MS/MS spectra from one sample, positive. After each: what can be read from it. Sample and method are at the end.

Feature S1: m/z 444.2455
mz[56.0501] = 1, mz[60.0450] = 6 C2H6NO+, mz[61.0304] = 1, mz[68.0501] = 1, mz[70.0657] = 100 C4H8N+
mz[84.0449] = 9 C4H6NO+, mz[84.0813] = 2, mz[86.0969] = 12 C5H12N+, mz[87.0557] = 2, mz[101.0712] = 1
mz[115.0868] = 1, mz[128.1069] = 1, mz[129.1023] = 1, mz[130.0500] = 11 C5H8NO3+, mz[147.0765] = 15 C5H11N2O3+
mz[173.1287] = 6 C8H17N2O2+, mz[201.1240] = 1, mz[227.1018] = 2, mz[244.1293] = 90 C10H18N3O4+, mz[444.2439] = 1 precursor
Identity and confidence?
Likely formula C19H33N5O7 ([M+H]+, ion C19H34N5O7+). Estimated probability 0.96. RT 161 s. Energy setting: 57.

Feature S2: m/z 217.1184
mz[70.0656] = 100 C4H8N+, mz[116.0704] = 1, mz[200.1110] = 1, mz[217.1181] = 20 precursor
Annotation?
Ion formula C9H17N2O4+; adduct and structure open. Estimated probability 1.00. RT 162 s. Energy setting: 57.
Structure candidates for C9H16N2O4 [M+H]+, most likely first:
- 2,5-Bis(acetylamino)pentanoic acid, CC(=O)NCCCC(NC(C)=O)C(=O)O (0.32)
- something else (0.68)

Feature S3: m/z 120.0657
mz[56.0501] = 78 C3H6N+ (loss of CH2O2 + H2O), mz[57.0341] = 6 C3H5O+ (loss of CH5NO2), mz[74.0606] = 100 C3H8NO+ (loss of CH2O2), mz[75.0446] = 2, mz[84.0448] = 5 C4H6NO+ (loss of 2 H2O)
mz[102.0553] = 22 C4H8NO2+ (loss of H2O), mz[103.0547] = 3, mz[120.0659] = 4 precursor
Annotation?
Likely formula C4H9NO3 ([M+H]+, ion C4H10NO3+). Estimated probability 1.00. RT 162 s. Energy setting: 57.
Structure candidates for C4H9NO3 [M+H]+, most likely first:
- threonine, CC(O)C(N)C(=O)O (0.16)
- something else (0.84)

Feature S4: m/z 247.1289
mz[55.0548] = 14 C4H7+, mz[56.0501] = 23 C3H6N+, mz[57.0578] = 2, mz[69.0704] = 8 C5H9+, mz[70.0294] = 9 C3H4NO+
mz[70.0737] = 5, mz[72.0813] = 98 C4H10N+, mz[74.0243] = 17 C2H4NO2+, mz[74.0287] = 3, mz[84.0449] = 100 C4H6NO+
mz[85.0288] = 3, mz[86.0969] = 89 C5H12N+, mz[87.0556] = 3, mz[87.1001] = 36, mz[88.0398] = 6 C3H6NO2+
mz[102.0555] = 13 C4H8NO2+, mz[105.9924] = 2, mz[118.0864] = 35 C5H12NO2+, mz[132.1023] = 15 C6H14NO2+, mz[133.0608] = 22 C4H9N2O3+
mz[134.0647] = 12, mz[138.0914] = 6 C8H12NO+, mz[144.1016] = 3, mz[148.0603] = 6 C5H10NO4+ (loss of C5H9NO), mz[155.1176] = 3
mz[183.1129] = 63 C9H15N2O2+ (loss of CH2O2 + H2O), mz[201.1238] = 34 C9H17N2O3+ (loss of CH2O2), mz[211.1072] = 7, mz[229.0795] = 3, mz[229.1184] = 97 C10H17N2O4+ (loss of H2O)
mz[229.1446] = 3, mz[230.1215] = 9, mz[247.1263] = 24
Which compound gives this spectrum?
Ion formula C10H19N2O5+; adduct and structure open. Estimated probability 1.00. RT 161 s. Energy setting: 57.

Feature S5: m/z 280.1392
mz[55.0548] = 8 C4H7+, mz[56.0501] = 6 C3H6N+, mz[57.0341] = 2, mz[58.0294] = 2, mz[59.0372] = 3
mz[67.0549] = 2, mz[69.0340] = 5 C4H5O+, mz[70.0657] = 2, mz[72.0813] = 20 C4H10N+, mz[84.0451] = 2
mz[84.0812] = 20 C5H10N+, mz[85.0288] = 3, mz[86.0969] = 2, mz[87.0318] = 5, mz[97.0286] = 5 C5H5O2+
mz[102.0918] = 3, mz[104.0532] = 2, mz[109.0764] = 2, mz[110.0843] = 2, mz[112.0398] = 4
mz[114.0918] = 4 C6H12NO+, mz[118.0865] = 6 C5H12NO2+, mz[127.0394] = 4 C6H7O3+, mz[130.0863] = 6 C6H12NO2+, mz[143.0579] = 3
mz[149.1075] = 3, mz[151.1232] = 10, mz[154.0868] = 2, mz[161.0685] = 3, mz[198.1125] = 9 C10H16NO3+ (loss of CH6O4)
mz[216.1231] = 25 C10H18NO4+ (loss of CH2O2 + H2O), mz[234.1332] = 8, mz[235.1805] = 16, mz[244.1179] = 20 C11H18NO5+ (loss of 2 H2O), mz[262.1285] = 100 C11H20NO6+ (loss of H2O)
mz[280.1408] = 7 precursor
What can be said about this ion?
Likely formula C11H21NO7 ([M+H]+, ion C11H22NO7+). Estimated probability 0.99. RT 161 s. Energy setting: 57.
Structure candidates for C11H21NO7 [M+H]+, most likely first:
- N-(1-Deoxy-1-fructosyl)valine, CC(C)C(NCC1(O)OC(CO)C(O)C1O)C(=O)O (0.08)
- N-(1-deoxy-fructopyranos-1-yl)-valine betaine, CC(C)C(NCC1(O)OCC(O)C(O)C1O)C(=O)O (0.05)
- CC(C)C(NCC(=O)C(O)C(O)C(O)CO)C(=O)O (0.03)
- something else (0.84)

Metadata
Acquired on: Thermo Q Exactive HF hybrid Orbitrap
Medium: Brain Heart Infusion
Dose: 20 µM
Material: bacterial growth medium
Run type: medium control
Sample metadata: factor: Telmisartan; chromatography: HILIC; ACQUITY UPLC BEH Amide (150 x 2.1mm,1.7um)
Project: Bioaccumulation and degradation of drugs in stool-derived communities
